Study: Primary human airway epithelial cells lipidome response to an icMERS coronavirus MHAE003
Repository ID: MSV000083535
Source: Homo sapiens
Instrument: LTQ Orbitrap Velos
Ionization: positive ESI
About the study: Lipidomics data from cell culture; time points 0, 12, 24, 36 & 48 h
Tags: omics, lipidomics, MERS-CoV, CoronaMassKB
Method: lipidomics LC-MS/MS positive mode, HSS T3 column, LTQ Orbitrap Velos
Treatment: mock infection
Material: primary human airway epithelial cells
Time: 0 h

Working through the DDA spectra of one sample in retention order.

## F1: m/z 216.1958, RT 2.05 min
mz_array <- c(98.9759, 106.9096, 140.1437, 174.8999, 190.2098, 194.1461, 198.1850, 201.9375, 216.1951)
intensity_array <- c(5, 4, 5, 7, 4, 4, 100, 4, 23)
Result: Composition C12H26NO2+; not identified further.
Peak assignments: 140.1437 = C9H18N+ (loss of C3H8O2); 198.1850 = C12H24NO+ (loss of H2O); 216.1951 = precursor

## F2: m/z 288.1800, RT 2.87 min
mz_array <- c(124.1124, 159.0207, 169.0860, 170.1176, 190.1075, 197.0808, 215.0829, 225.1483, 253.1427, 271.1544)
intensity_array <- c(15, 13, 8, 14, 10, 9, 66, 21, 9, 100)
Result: Composition C14H26NO5+; not identified further.
Peak assignments: 124.1124 = C8H14N+; 169.0860 = C9H13O3+; 170.1176 = C9H16NO2+; 190.1075 = C8H16NO4+ (loss of C6H10O); 225.1483 = C13H21O3+ (loss of CH5NO2); 253.1427 = C14H21O4+ (loss of H2O + NH3); 271.1544 = C14H23O5+ (loss of NH3)

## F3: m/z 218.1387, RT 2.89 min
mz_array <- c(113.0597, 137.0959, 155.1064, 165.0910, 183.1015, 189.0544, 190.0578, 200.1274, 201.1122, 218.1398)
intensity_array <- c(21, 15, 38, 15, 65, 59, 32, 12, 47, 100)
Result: Composition C10H20NO4+; not identified further.
Candidates for C10H16O4 [M+NH4]+, with the chance of each: Camphoric acid, CC1(C(=O)O)CCC(C(=O)O)C1(C)C (36%); something else (64%)
Peak assignments: 113.0597 = C6H9O2+; 137.0959 = C9H13O+ (loss of CH7NO3); 155.1064 = C9H15O2+ (loss of CH5NO2); 165.0910 = C10H13O2+ (loss of 2 H2O + NH3); 183.1015 = C10H15O3+ (loss of H2O + NH3); 200.1274 = C10H18NO3+ (loss of H2O); 201.1122 = C10H17O4+ (loss of NH3); 218.1398 = precursor

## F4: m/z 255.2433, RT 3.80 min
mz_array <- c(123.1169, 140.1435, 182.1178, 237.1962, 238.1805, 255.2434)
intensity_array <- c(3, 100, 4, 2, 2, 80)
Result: Composition C15H31N2O+; not identified further.
Peak assignments: 140.1435 = C9H18N+; 255.2434 = precursor

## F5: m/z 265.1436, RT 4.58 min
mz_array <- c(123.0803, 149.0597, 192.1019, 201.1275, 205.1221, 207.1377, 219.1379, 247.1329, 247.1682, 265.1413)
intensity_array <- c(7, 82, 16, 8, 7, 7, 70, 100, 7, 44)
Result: Composition C15H21O4+; not identified further.
Peak assignments: 123.0803 = C8H11O+; 149.0597 = C9H9O2+; 201.1275 = C14H17O+ (loss of CH2O2 + H2O); 205.1221 = C13H17O2+ (loss of C2H4O2); 207.1377 = C13H19O2+ (loss of C2H2O2); 219.1379 = C14H19O2+ (loss of CH2O2); 247.1329 = C15H19O3+ (loss of H2O); 265.1413 = precursor

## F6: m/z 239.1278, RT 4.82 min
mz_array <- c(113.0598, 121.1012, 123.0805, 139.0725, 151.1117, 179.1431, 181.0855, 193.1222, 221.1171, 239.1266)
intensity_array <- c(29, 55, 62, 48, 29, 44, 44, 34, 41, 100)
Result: Composition C13H19O4+; not identified further.
Peak assignments: 113.0598 = C6H9O2+; 121.1012 = C9H13+; 123.0805 = C8H11O+; 151.1117 = C10H15O+ (loss of C3H4O3); 181.0855 = C10H13O3+ (loss of C3H6O); 193.1222 = C12H17O2+ (loss of CH2O2); 221.1171 = C13H17O3+ (loss of H2O); 239.1266 = precursor

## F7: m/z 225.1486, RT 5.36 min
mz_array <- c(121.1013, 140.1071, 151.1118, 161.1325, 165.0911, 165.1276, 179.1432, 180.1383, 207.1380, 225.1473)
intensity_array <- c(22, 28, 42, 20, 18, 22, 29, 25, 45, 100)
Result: Composition C13H21O3+; not identified further. This ion alone may not settle the call.
Peak assignments: 121.1013 = C9H13+; 151.1118 = C10H15O+ (loss of C3H6O2); 161.1325 = C12H17+ (loss of CH2O2 + H2O); 165.0911 = C10H13O2+ (loss of C3H8O); 165.1276 = C11H17O+ (loss of C2H4O2); 179.1432 = C12H19O+ (loss of CH2O2); 207.1380 = C13H19O2+ (loss of H2O); 225.1473 = precursor

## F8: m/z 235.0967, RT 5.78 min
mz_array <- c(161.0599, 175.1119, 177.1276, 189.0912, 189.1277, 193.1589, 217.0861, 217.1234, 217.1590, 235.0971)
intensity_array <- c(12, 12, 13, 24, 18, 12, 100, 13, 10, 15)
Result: Ion C13H15O4+, likely [M+H]+ of C13H14O4; structure open.
Peak assignments: 161.0599 = C10H9O2+ (loss of C3H6O2); 189.0912 = C12H13O2+ (loss of CH2O2); 217.0861 = C13H13O3+ (loss of H2O); 235.0971 = precursor

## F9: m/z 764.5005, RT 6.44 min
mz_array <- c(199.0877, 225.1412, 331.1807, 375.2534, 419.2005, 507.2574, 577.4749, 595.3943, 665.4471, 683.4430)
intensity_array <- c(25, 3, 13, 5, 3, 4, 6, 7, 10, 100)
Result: Unknown.

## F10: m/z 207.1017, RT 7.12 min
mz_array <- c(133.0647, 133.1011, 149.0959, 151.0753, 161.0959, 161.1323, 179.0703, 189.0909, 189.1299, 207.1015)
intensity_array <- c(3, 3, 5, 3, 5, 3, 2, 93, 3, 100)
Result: Composition C12H15O3+; not identified further.
Peak assignments: 149.0959 = C10H13O+ (loss of C2H2O2); 161.0959 = C11H13O+ (loss of CH2O2); 189.0909 = C12H13O2+ (loss of H2O); 207.1015 = precursor

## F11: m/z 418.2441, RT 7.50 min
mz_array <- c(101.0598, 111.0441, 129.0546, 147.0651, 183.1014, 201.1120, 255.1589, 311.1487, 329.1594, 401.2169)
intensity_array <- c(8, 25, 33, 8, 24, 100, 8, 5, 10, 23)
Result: Composition C20H36NO8+; not identified further.
Peak assignments: 101.0598 = C5H9O2+; 111.0441 = C6H7O2+; 129.0546 = C6H9O3+; 147.0651 = C6H11O4+; 183.1014 = C10H15O3+; 201.1120 = C10H17O4+; 255.1589 = C14H23O4+; 329.1594 = C16H25O7+ (loss of C4H11NO); 401.2169 = C20H33O8+ (loss of NH3)

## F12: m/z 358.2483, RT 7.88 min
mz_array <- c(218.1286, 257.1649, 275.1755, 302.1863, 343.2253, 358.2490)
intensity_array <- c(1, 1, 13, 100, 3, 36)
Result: Ion C21H32N3O2+, likely [M+H]+ of C21H31N3O2; structure open.
Peak assignments: 275.1755 = C16H23N2O2+ (loss of C5H9N); 302.1863 = C17H24N3O2+ (loss of C4H8); 358.2490 = precursor
